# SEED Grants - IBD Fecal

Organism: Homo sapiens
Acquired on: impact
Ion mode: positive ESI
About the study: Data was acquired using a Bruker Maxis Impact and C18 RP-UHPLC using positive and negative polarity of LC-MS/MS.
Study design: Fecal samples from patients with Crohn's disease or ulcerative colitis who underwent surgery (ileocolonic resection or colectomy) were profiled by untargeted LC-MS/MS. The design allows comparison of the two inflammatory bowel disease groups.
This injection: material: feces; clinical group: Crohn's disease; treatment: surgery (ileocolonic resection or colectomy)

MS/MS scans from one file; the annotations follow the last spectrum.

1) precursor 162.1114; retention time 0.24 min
MAJOR (20-100%): m/z 102.091 [C5H12NO+ (C2H4O2 lost)]	162.112 [C7H16NO3+ precursor]	103.039 [C4H7O3+ (C3H9N lost)]	85.028 [C4H5O2+ (C3H11NO lost)]
MODERATE (5-20%): m/z 156.975	60.082 [C3H10N+]	103.098
MINOR (0-5%): m/z 58.067	104.041
2) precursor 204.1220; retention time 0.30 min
MAJOR (20-100%): m/z 85.029 [C4H5O2+]	144.101 [C7H14NO2+ (C2H4O2 lost)]
MODERATE (5-20%): m/z 84.081 [C5H10N+]	174.983	138.964	204.122 [C9H18NO4+ precursor]	129.076	113.008	116.070 [C5H10NO2+ (C4H8O2 lost)]	138.051
3) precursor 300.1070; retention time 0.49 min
MAJOR (20-100%): m/z 190.049 [C10H8NO3+]	160.038 [C9H6NO2+]	208.058 [C10H10NO4+ (C3H8O3 lost)]	188.033 [C10H6NO3+]	148.038 [C8H6NO2+]	162.054 [C9H8NO2+]	166.049 [C8H8NO3+]	282.096 [C13H16NO6+ (H2O lost)]	178.049 [C9H8NO3+]	264.086 [C13H14NO5+ (2 H2O lost)]	202.048 [C11H8NO3+ (C2H10O4 lost)]	146.058 [C9H8NO+]
MODERATE (5-20%): m/z 246.074 [C13H12NO4+ (3 H2O lost)]	174.054 [C10H8NO2+]	172.039 [C10H6NO2+]	146.025	152.034 [C7H6NO3+]	236.092 [C12H14NO4+ (CH2O2 + H2O lost)]	136.040 [C7H6NO2+]	206.045	180.064 [C9H10NO3+]	132.042 [C8H6NO+]	153.039 [C4H9O6+]	120.043 [C7H6NO+]	176.034	161.043	191.050	220.060 [C11H10NO4+ (C2H8O3 lost)]
4) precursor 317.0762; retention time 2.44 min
MAJOR (20-100%): m/z 281.054 [C15H9N2O4+ (2 H2O lost)]	299.065 [C15H11N2O5+ (H2O lost)]	136.038 [C7H6NO2+]	108.043 [C6H6NO+]
MODERATE (5-20%): m/z 146.022	282.058	317.079	300.068	164.033 [C8H6NO3+]	112.087
MINOR (0-5%): m/z 239.152	137.044	279.042	118.028
5) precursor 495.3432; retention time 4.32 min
MAJOR (20-100%): m/z 441.311 [C27H41N2O3+ (3 H2O lost)]	337.251 [C24H33O+]	442.313	459.317 [C27H43N2O4+ (2 H2O lost)]	424.285 [C27H38NO3+ (H9NO3 lost)]
MODERATE (5-20%): m/z 319.243 [C24H31+]	105.067	495.342 [C27H47N2O6+ precursor]	338.255	187.108 [C8H15N2O3+]	227.140 [C16H19O+]	460.323	477.330 [C27H45N2O5+ (H2O lost)]	295.240	443.317	213.165	425.286	209.130 [C16H17+]	395.302 [C26H39N2O+]	320.249	211.148 [C16H19+]	296.242	293.224	227.178 [C17H23+]	171.114 [C13H15+]
MINOR (0-5%): m/z 423.302	109.099 [C8H13+]	142.049 [C6H8NO3+]
6) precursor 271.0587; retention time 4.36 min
MAJOR (20-100%): m/z 271.059 [C15H11O5+ precursor]	215.070 [C13H11O3+ (C2O2 lost)]	255.074	153.018 [C7H5O4+]
MODERATE (5-20%): m/z 243.062 [C14H11O4+ (CO lost)]	189.053 [C11H9O3+ (C4H2O2 lost)]	227.083	199.085	253.049 [C15H9O4+ (H2O lost)]	159.040	169.063 [C12H9O+]	91.054 [C7H7+]	145.028 [C9H5O2+]	149.019	119.048 [C8H7O+]
MINOR (0-5%): m/z 216.073	131.051	151.095	171.090
7) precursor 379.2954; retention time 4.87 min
MAJOR (20-100%): m/z 361.284 [C22H37N2O2+ (H2O lost)]	344.258 [C22H34NO2+ (H2O + NH3 lost)]	273.185	163.074 [C10H11O2+]	147.079 [C10H11O+]	245.188 [C17H25O+]	151.073 [C9H11O2+]	345.261
MODERATE (5-20%): m/z 227.178	362.287	175.111 [C12H15O+]	161.094 [C11H13O+]	203.104 [C13H15O2+]	175.072	290.210 [C18H28NO2+ (C4H11NO lost)]	171.115 [C13H15+]	379.299	129.066 [C5H9N2O2+]	157.101 [C12H13+]	189.091 [C12H13O2+]	255.172	149.059 [C9H9O2+]	185.094 [C13H13O+]	131.084 [C10H11+]	81.069 [C6H9+]	135.077	194.115 [C11H16NO2+]	143.078
8) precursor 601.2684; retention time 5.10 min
MAJOR (20-100%): m/z 299.139	300.142
MODERATE (5-20%): m/z 285.122 [C16H17N2O3+]
MINOR (0-5%): m/z 301.148	303.132
9) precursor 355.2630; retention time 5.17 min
MAJOR (20-100%): m/z 355.263 [C24H35O2+ precursor]	145.100 [C11H13+]	119.085 [C9H11+]	213.162 [C16H21+]	159.115 [C12H15+]	133.100 [C10H13+]
MODERATE (5-20%): m/z 147.116 [C11H15+]	254.204	199.147 [C15H19+]	247.168 [C16H23O2+]	227.179 [C17H23+]	185.132 [C14H17+]	107.085 [C8H11+]	245.153 [C16H21O2+]	239.178 [C18H23+]	105.068 [C8H9+]	173.132 [C13H17+]	259.169 [C17H23O2+ (C7H12 lost)]	261.184 [C17H25O2+ (C7H10 lost)]	131.085 [C10H11+]	143.084 [C11H11+]	211.148 [C16H19+]	135.116 [C10H15+]	157.100 [C12H13+]	171.116 [C13H15+]	161.132 [C12H17+]	121.099 [C9H13+]	273.185 [C18H25O2+ (C6H10 lost)]
10) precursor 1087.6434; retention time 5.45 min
MAJOR (20-100%): m/z 490.296	508.306	544.327	491.298	526.317
MODERATE (5-20%): m/z 337.253 [C24H33O+]	509.309	545.332	527.319	492.302
MINOR (0-5%): m/z 338.257	510.312

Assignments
1 (162.1114): Composition C7H16NO3+; not identified further.
2 (204.1220): Composition C9H18NO4+; not identified further.
3 (300.1070): C13H18NO7+; most likely C13H17NO7 as [M+H]+. No structure assigned.
4 (317.0762): Ion C15H13N2O6+; neutral C15H12N2O6, RDBE 11; structure open.
5 (495.3432): Best formula C27H46N2O6 as [M+H]+; not identified further.
6 (271.0587): Composition C15H11O5+; not identified further.
7 (379.2954): C22H39N2O3+; most likely C22H38N2O3 as [M+H]+. No structure assigned.
8 (601.2684): Composition C33H37N4O7+; not identified further. Class: Tetrapyrroles and derivatives.
9 (355.2630): Composition C24H35O2+; not identified further. Class: Steroids and steroid derivatives. May be an in-source fragment.
10 (1087.6434): Composition C62H91N2O14+; not identified further. Class: Steroids and steroid derivatives.
Candidates for C31H45NO7 [2M+H]+, with the chance of each: CC(CCC(=O)Nc1ccc(O)c(C(=O)O)c1)C1CCC2C3C(O)CC4CC(O)CCC4(C)C3CC(O)C12C (in silico), p=0.18 | none of these, p=0.82
